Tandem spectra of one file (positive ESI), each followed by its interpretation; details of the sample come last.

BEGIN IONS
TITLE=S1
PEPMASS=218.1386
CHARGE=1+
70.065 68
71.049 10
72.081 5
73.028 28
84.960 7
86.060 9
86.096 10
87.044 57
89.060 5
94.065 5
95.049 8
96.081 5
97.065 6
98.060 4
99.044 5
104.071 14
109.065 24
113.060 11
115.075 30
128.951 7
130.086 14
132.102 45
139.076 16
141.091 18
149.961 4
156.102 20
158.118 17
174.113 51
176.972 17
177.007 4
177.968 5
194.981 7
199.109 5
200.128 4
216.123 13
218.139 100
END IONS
Ion formula C10H20NO4+; adduct and structure open. Elutes at 44 s.
Fragment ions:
  218.139 C10H20NO4+ (precursor)
  200.128 C10H18NO3+ (loss of H2O)
  174.113 C8H16NO3+ (loss of C2H4O)
  158.118 C8H16NO2+ (loss of C2H4O2)
  156.102 C8H14NO2+ (loss of C2H6O2)
  141.091 C8H13O2+ (loss of C2H7NO2)
  139.076 C8H11O2+ (loss of C2H9NO2)
  132.102 C6H14NO2+ (loss of C4H6O2)
  130.086 C6H12NO2+ (loss of C4H8O2)
  115.075 C6H11O2+
  113.060 C6H9O2+
  109.065 C7H9O+
  104.071 C4H10NO2+
  99.044 C5H7O2+
  98.060 C5H8NO+
  97.065 C6H9O+
  96.081 C6H10N+
  95.049 C6H7O+
  94.065 C6H8N+
  89.060 C4H9O2+
  87.044 C4H7O2+
  86.096 C5H12N+
  86.060 C4H8NO+
  73.028 C3H5O2+
  72.081 C4H10N+
  71.049 C4H7O+
  70.065 C4H8N+

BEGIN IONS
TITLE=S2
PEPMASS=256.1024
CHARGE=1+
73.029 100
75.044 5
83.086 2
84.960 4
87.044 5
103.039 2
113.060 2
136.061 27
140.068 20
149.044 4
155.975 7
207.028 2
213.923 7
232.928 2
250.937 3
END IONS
Ion formula C8H18NO8+; adduct and structure open. Elutes at 54 s.
Fragment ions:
  149.044 C5H9O5+
  87.044 C4H7O2+
  75.044 C3H7O2+
  73.029 C3H5O2+

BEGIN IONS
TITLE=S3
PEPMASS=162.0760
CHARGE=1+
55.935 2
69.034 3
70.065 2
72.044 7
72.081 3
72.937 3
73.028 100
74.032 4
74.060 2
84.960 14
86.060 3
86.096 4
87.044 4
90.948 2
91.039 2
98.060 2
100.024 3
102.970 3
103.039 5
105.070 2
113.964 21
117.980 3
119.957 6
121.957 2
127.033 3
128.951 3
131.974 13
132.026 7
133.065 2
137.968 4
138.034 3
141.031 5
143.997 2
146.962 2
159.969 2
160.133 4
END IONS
Ion formula C6H12NO4+; adduct and structure open. Elutes at 61 s.
Fragment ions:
  103.039 C4H7O3+ (loss of C2H5NO)
  87.044 C4H7O2+ (loss of C2H5NO2)
  73.028 C3H5O2+ (loss of C3H7NO2)
  72.044 C3H6NO+ (loss of C3H6O3)

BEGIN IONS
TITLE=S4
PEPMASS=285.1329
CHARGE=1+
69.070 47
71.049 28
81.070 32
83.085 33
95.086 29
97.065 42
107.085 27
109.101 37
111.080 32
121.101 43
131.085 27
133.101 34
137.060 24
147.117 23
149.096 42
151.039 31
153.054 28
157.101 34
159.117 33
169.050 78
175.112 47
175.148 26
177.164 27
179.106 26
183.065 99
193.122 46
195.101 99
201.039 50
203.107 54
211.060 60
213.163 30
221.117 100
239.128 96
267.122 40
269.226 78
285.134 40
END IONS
C14H21O6+; most likely C14H20O6 as [M+H]+. No structure assigned. Elutes at 74 s.
Fragment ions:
  285.134 C14H21O6+ (precursor)
  267.122 C14H19O5+ (loss of H2O)
  239.128 C13H19O4+ (loss of CH2O2)
  221.117 C13H17O3+ (loss of CH2O2 + H2O)
  211.060 C10H11O5+ (loss of C4H10O)
  203.107 C13H15O2+ (loss of CH6O4)
  201.039 C8H9O6+ (loss of C6H12)
  195.101 C11H15O3+ (loss of C3H6O3)
  193.122 C12H17O2+ (loss of C2H4O4)
  183.065 C9H11O4+
  179.106 C11H15O2+
  175.112 C12H15O+
  169.050 C8H9O4+
  159.117 C12H15+
  157.101 C12H13+
  153.054 C8H9O3+
  151.039 C8H7O3+
  149.096 C10H13O+
  147.117 C11H15+
  137.060 C8H9O2+
  133.101 C10H13+
  131.085 C10H11+
  121.101 C9H13+
  111.080 C7H11O+
  109.101 C8H13+
  107.085 C8H11+
  97.065 C6H9O+
  95.086 C7H11+
  83.085 C6H11+
  81.070 C6H9+
  71.049 C4H7O+
  69.070 C5H9+

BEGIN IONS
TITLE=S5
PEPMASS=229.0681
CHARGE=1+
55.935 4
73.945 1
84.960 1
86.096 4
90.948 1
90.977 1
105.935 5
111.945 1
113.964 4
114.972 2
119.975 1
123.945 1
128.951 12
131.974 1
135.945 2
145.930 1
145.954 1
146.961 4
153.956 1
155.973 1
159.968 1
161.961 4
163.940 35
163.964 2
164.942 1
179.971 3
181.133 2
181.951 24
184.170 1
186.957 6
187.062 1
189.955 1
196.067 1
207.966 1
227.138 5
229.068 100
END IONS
Unknown. Elutes at 90 s.

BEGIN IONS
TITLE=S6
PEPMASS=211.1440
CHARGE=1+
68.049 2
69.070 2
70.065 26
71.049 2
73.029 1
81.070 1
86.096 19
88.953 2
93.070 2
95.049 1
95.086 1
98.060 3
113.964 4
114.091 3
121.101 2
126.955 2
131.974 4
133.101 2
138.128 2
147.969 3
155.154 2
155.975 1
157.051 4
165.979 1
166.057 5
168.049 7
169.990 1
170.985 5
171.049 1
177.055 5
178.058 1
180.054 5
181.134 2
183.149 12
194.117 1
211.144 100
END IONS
Ion formula C11H19N2O2+; adduct and structure open. Likely class: Carboxylic acids and derivatives. Elutes at 90 s.
Chance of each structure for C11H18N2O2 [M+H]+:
  Cyclo(proline-leucine), CC(C)CC1NC(=O)C2CCCN2C1=O, p=0.36
  something else, p=0.64
Fragment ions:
  211.144 C11H19N2O2+ (precursor)
  194.117 C11H16NO2+ (loss of NH3)
  183.149 C10H19N2O+ (loss of CO)
  181.134 C10H17N2O+ (loss of CH2O)
  155.154 C9H19N2+ (loss of C2O2)
  138.128 C9H16N+ (loss of C2H3NO2)
  133.101 C10H13+ (loss of CH6N2O2)
  121.101 C9H13+ (loss of C2H6N2O2)
  114.091 C6H12NO+ (loss of C5H7NO)
  98.060 C5H8NO+
  95.086 C7H11+
  95.049 C6H7O+
  93.070 C7H9+
  86.096 C5H12N+
  81.070 C6H9+
  73.029 C3H5O2+
  71.049 C4H7O+
  70.065 C4H8N+
  69.070 C5H9+
  68.049 C4H6N+

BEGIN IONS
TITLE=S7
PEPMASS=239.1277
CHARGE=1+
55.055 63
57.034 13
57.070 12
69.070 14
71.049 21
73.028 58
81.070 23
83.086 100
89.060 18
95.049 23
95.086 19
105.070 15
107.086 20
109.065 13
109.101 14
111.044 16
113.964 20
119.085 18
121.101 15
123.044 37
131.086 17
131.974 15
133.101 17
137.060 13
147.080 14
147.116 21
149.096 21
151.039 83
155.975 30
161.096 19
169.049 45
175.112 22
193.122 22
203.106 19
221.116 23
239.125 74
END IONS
Unassigned. Elutes at 95 s.

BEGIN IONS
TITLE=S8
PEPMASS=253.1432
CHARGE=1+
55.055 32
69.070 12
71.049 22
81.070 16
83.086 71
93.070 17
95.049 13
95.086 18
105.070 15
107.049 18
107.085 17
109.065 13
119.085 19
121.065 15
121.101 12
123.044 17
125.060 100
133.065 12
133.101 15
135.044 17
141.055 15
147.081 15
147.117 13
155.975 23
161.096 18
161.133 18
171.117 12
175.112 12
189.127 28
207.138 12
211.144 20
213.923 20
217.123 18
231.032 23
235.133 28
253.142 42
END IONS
C14H21O4+; most likely C14H20O4 as [M+H]+. No structure assigned. Elutes at 100 s.
Fragment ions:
  253.142 C14H21O4+ (precursor)
  235.133 C14H19O3+ (loss of H2O)
  217.123 C14H17O2+ (loss of 2 H2O)
  207.138 C13H19O2+ (loss of CH2O2)
  189.127 C13H17O+ (loss of CH2O2 + H2O)
  175.112 C12H15O+ (loss of C2H6O3)
  171.117 C13H15+ (loss of CH6O4)
  161.133 C12H17+ (loss of C2H4O4)
  161.096 C11H13O+ (loss of C3H8O3)
  147.117 C11H15+
  147.081 C10H11O+
  141.055 C7H9O3+
  135.044 C8H7O2+
  133.101 C10H13+
  133.065 C9H9O+
  125.060 C7H9O2+
  123.044 C7H7O2+
  121.101 C9H13+
  121.065 C8H9O+
  119.085 C9H11+
  109.065 C7H9O+
  107.085 C8H11+
  107.049 C7H7O+
  105.070 C8H9+
  95.086 C7H11+
  95.049 C6H7O+
  93.070 C7H9+
  83.086 C6H11+
  81.070 C6H9+
  71.049 C4H7O+
  69.070 C5H9+
  55.055 C4H7+

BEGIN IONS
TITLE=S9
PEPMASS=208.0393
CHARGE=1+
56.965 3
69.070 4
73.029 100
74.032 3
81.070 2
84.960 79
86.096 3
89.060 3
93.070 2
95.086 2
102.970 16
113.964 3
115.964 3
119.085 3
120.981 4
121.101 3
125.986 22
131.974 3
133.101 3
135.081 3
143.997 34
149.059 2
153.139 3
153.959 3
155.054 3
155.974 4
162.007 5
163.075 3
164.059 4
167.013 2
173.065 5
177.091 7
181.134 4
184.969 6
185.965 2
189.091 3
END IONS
Unassigned. Elutes at 105 s.

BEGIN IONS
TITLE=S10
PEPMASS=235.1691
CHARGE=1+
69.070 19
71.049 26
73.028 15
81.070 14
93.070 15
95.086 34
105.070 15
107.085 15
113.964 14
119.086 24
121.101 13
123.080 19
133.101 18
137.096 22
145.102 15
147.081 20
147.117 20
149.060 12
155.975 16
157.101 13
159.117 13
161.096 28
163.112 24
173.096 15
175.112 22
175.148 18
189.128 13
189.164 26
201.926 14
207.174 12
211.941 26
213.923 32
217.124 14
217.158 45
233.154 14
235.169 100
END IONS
Ion formula C15H23O2+; adduct and structure open. Elutes at 126 s.
Fragment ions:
  235.169 C15H23O2+ (precursor)
  217.158 C15H21O+ (loss of H2O)
  207.174 C14H23O+ (loss of CO)
  189.164 C14H21+ (loss of CH2O2)
  189.128 C13H17O+ (loss of C2H6O)
  175.148 C13H19+ (loss of C2H4O2)
  175.112 C12H15O+ (loss of C3H8O)
  173.096 C12H13O+ (loss of C3H10O)
  163.112 C11H15O+ (loss of C4H8O)
  161.096 C11H13O+ (loss of C4H10O)
  159.117 C12H15+ (loss of C3H8O2)
  157.101 C12H13+ (loss of C3H10O2)
  149.060 C9H9O2+ (loss of C6H14)
  147.117 C11H15+ (loss of C4H8O2)
  147.081 C10H11O+ (loss of C5H12O)
  145.102 C11H13+ (loss of C4H10O2)
  137.096 C9H13O+ (loss of C6H10O)
  133.101 C10H13+
  123.080 C8H11O+
  121.101 C9H13+
  119.086 C9H11+
  107.085 C8H11+
  105.070 C8H9+
  95.086 C7H11+
  93.070 C7H9+
  81.070 C6H9+
  73.028 C3H5O2+
  71.049 C4H7O+
  69.070 C5H9+

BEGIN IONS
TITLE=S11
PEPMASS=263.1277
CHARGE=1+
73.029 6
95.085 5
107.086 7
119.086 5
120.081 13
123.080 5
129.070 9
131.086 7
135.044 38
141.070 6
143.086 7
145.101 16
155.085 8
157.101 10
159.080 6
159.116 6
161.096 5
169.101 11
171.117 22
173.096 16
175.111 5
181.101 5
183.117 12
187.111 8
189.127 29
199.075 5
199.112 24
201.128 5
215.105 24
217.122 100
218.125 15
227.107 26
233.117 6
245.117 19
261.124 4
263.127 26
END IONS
Formula only (level 4): C15H18O4, [M+H]+. Elutes at 131 s.
Fragment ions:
  245.117 C15H17O3+ (loss of H2O)
  233.117 C14H17O3+ (loss of CH2O)
  227.107 C15H15O2+ (loss of 2 H2O)
  217.122 C14H17O2+ (loss of CH2O2)
  201.128 C14H17O+ (loss of CH2O3)
  199.112 C14H15O+ (loss of CH2O2 + H2O)
  199.075 C13H11O2+ (loss of C2H8O2)
  189.127 C13H17O+ (loss of C2H2O3)
  187.111 C13H15O+ (loss of C2H4O3)
  183.117 C14H15+ (loss of CH4O4)
  181.101 C14H13+ (loss of CH6O4)
  175.111 C12H15O+ (loss of C3H4O3)
  173.096 C12H13O+ (loss of C3H6O3)
  171.117 C13H15+ (loss of C2H4O4)
  169.101 C13H13+ (loss of C2H6O4)
  161.096 C11H13O+
  159.116 C12H15+
  159.080 C11H11O+
  157.101 C12H13+
  155.085 C12H11+
  145.101 C11H13+
  143.086 C11H11+
  141.070 C11H9+
  135.044 C8H7O2+
  131.086 C10H11+
  129.070 C10H9+
  123.080 C8H11O+
  119.086 C9H11+
  107.086 C8H11+
  95.085 C7H11+
  73.029 C3H5O2+

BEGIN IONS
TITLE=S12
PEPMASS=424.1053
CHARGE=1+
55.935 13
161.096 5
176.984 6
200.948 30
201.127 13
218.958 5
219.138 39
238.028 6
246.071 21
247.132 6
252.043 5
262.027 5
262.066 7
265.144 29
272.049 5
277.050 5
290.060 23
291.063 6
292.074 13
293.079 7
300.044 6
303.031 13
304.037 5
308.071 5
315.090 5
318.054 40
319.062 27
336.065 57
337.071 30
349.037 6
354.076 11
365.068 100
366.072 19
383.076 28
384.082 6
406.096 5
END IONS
No annotation. Elutes at 134 s.

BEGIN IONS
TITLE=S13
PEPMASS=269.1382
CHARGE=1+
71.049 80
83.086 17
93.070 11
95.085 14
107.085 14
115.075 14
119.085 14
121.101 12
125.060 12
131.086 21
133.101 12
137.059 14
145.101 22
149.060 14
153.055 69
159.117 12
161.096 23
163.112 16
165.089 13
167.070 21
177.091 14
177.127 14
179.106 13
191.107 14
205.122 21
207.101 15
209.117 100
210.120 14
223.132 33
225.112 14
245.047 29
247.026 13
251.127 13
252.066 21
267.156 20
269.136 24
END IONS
Ion formula C14H21O5+; adduct and structure open. Elutes at 139 s.
Fragment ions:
  269.136 C14H21O5+ (precursor)
  251.127 C14H19O4+ (loss of H2O)
  225.112 C12H17O4+ (loss of C2H4O)
  223.132 C13H19O3+ (loss of CH2O2)
  209.117 C12H17O3+ (loss of C2H4O2)
  207.101 C12H15O3+ (loss of C2H6O2)
  205.122 C13H17O2+ (loss of CH2O2 + H2O)
  191.107 C12H15O2+ (loss of C2H6O3)
  179.106 C11H15O2+ (loss of C3H6O3)
  177.127 C12H17O+ (loss of C2H4O4)
  177.091 C11H13O2+ (loss of C3H8O3)
  167.070 C9H11O3+
  163.112 C11H15O+
  161.096 C11H13O+
  159.117 C12H15+
  153.055 C8H9O3+
  149.060 C9H9O2+
  145.101 C11H13+
  137.059 C8H9O2+
  133.101 C10H13+
  131.086 C10H11+
  125.060 C7H9O2+
  121.101 C9H13+
  119.085 C9H11+
  115.075 C6H11O2+
  107.085 C8H11+
  95.085 C7H11+
  93.070 C7H9+
  83.086 C6H11+
  71.049 C4H7O+

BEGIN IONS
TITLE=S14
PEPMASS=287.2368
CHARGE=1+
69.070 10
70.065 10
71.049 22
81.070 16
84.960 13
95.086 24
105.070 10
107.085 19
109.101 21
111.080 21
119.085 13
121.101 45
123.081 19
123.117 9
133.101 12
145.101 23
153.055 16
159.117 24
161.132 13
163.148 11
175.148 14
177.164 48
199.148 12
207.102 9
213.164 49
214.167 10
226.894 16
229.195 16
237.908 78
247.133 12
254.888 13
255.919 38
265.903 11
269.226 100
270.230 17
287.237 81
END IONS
Ion formula C20H31O+; adduct and structure open. Elutes at 141 s.
Fragment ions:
  287.237 C20H31O+ (precursor)
  269.226 C20H29+ (loss of H2O)
  229.195 C17H25+ (loss of C3H6O)
  213.164 C16H21+ (loss of C4H10O)
  199.148 C15H19+ (loss of C5H12O)
  177.164 C13H21+
  175.148 C13H19+
  163.148 C12H19+
  161.132 C12H17+
  159.117 C12H15+
  145.101 C11H13+
  133.101 C10H13+
  123.117 C9H15+
  123.081 C8H11O+
  121.101 C9H13+
  119.085 C9H11+
  111.080 C7H11O+
  109.101 C8H13+
  107.085 C8H11+
  105.070 C8H9+
  95.086 C7H11+
  81.070 C6H9+
  71.049 C4H7O+
  69.070 C5H9+

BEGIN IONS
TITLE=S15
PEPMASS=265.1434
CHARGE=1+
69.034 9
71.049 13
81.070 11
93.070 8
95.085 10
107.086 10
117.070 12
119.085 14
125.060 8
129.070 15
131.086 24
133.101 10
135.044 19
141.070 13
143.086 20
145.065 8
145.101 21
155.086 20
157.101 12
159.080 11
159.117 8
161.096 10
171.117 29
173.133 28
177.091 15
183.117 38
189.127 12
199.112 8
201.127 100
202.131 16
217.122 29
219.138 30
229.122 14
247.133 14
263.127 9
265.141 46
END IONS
C15H21O4+; most likely C15H20O4 as [M+H]+. No structure assigned. Elutes at 144 s.
Fragment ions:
  265.141 C15H21O4+ (precursor)
  247.133 C15H19O3+ (loss of H2O)
  229.122 C15H17O2+ (loss of 2 H2O)
  219.138 C14H19O2+ (loss of CH2O2)
  217.122 C14H17O2+ (loss of CH4O2)
  201.127 C14H17O+ (loss of CH2O2 + H2O)
  199.112 C14H15O+ (loss of CH6O3)
  189.127 C13H17O+ (loss of C2H4O3)
  183.117 C14H15+ (loss of CH6O4)
  177.091 C11H13O2+ (loss of C4H8O2)
  173.133 C13H17+ (loss of C2H4O4)
  171.117 C13H15+ (loss of C2H6O4)
  161.096 C11H13O+
  159.117 C12H15+
  159.080 C11H11O+
  157.101 C12H13+
  155.086 C12H11+
  145.101 C11H13+
  145.065 C10H9O+
  143.086 C11H11+
  141.070 C11H9+
  135.044 C8H7O2+
  133.101 C10H13+
  131.086 C10H11+
  129.070 C10H9+
  125.060 C7H9O2+
  119.085 C9H11+
  117.070 C9H9+
  107.086 C8H11+
  95.085 C7H11+
  93.070 C7H9+
  81.070 C6H9+
  71.049 C4H7O+
  69.034 C4H5O+

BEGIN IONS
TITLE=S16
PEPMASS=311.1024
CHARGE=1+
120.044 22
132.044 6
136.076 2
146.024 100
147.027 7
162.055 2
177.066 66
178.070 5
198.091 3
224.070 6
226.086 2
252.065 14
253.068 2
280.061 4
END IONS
[M+H]+, C17H14N2O4, CN1C(=O)c2ccccc2NC(=O)C12OC2c1cccc(O)c1, Cyclopenol [level 2] No standard was run, so an isomer is possible. Belongs to Benzodiazepines. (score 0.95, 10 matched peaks). Elutes at 161 s.
Fragment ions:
  280.061 C16H10NO4+ (loss of CH5N)
  252.065 C15H10NO3+ (loss of C2H5NO)
  226.086 C14H12NO2+ (loss of C3H3NO2)
  224.070 C14H10NO2+ (loss of C3H5NO2)
  198.091 C13H12NO+
  177.066 C9H9N2O2+
  162.055 C9H8NO2+
  136.076 C8H10NO+
  132.044 C8H6NO+
  120.044 C7H6NO+

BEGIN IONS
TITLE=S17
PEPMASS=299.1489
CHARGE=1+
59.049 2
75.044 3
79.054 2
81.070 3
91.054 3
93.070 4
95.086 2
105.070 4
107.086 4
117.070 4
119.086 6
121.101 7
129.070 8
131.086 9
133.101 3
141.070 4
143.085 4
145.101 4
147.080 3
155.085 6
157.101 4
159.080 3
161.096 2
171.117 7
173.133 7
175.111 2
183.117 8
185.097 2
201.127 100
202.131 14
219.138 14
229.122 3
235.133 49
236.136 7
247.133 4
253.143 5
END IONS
C15H23O6+; most likely C15H22O6 as [M+H]+. No structure assigned. Elutes at 167 s.
Fragment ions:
  253.143 C14H21O4+ (loss of CH2O2)
  235.133 C14H19O3+ (loss of CH2O2 + H2O)
  219.138 C14H19O2+ (loss of CH4O4)
  201.127 C14H17O+ (loss of CH6O5)
  183.117 C14H15+
  173.133 C13H17+
  171.117 C13H15+
  157.101 C12H13+
  155.085 C12H11+
  143.085 C11H11+
  131.086 C10H11+
  129.070 C10H9+
  121.101 C9H13+
  119.086 C9H11+
  93.070 C7H9+

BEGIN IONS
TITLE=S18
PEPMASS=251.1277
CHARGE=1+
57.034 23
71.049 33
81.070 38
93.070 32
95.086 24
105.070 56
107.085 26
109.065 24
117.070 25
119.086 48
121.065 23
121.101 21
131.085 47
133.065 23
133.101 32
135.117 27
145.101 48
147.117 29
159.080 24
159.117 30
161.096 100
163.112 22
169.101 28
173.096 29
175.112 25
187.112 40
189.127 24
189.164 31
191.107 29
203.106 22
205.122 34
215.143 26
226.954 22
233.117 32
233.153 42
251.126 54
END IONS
C14H19O4+; most likely C14H18O4 as [M+H]+. No structure assigned. Elutes at 177 s.
Fragment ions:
  251.126 C14H19O4+ (precursor)
  233.117 C14H17O3+ (loss of H2O)
  205.122 C13H17O2+ (loss of CH2O2)
  203.106 C13H15O2+ (loss of CH4O2)
  191.107 C12H15O2+ (loss of C2H4O2)
  189.127 C13H17O+ (loss of CH2O3)
  187.112 C13H15O+ (loss of CH2O2 + H2O)
  175.112 C12H15O+ (loss of C2H4O3)
  173.096 C12H13O+ (loss of C2H6O3)
  169.101 C13H13+ (loss of CH6O4)
  163.112 C11H15O+ (loss of C3H4O3)
  161.096 C11H13O+ (loss of C3H6O3)
  159.117 C12H15+ (loss of C2H4O4)
  159.080 C11H11O+ (loss of C3H8O3)
  147.117 C11H15+
  145.101 C11H13+
  135.117 C10H15+
  133.101 C10H13+
  133.065 C9H9O+
  131.085 C10H11+
  121.101 C9H13+
  121.065 C8H9O+
  119.086 C9H11+
  117.070 C9H9+
  109.065 C7H9O+
  107.085 C8H11+
  105.070 C8H9+
  95.086 C7H11+
  93.070 C7H9+
  81.070 C6H9+
  71.049 C4H7O+
  57.034 C3H5O+

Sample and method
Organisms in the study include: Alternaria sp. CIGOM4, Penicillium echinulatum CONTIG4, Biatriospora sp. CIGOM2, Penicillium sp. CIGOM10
MS platform: Q Exactive Plus
Study design: Fungal strains isolated from deep-sea sediments of the Gulf of Mexico were grown on rice medium under different temperature, light and salinity conditions (OSMAC) to explore their chemistry and antimicrobial potential. Extracts were profiled by LC-MS/MS and molecular networking.
Run details: material: rice culture organic extract
Data set: CIGOM SELECTED 15 g 20210726 MASSIVE
MassIVE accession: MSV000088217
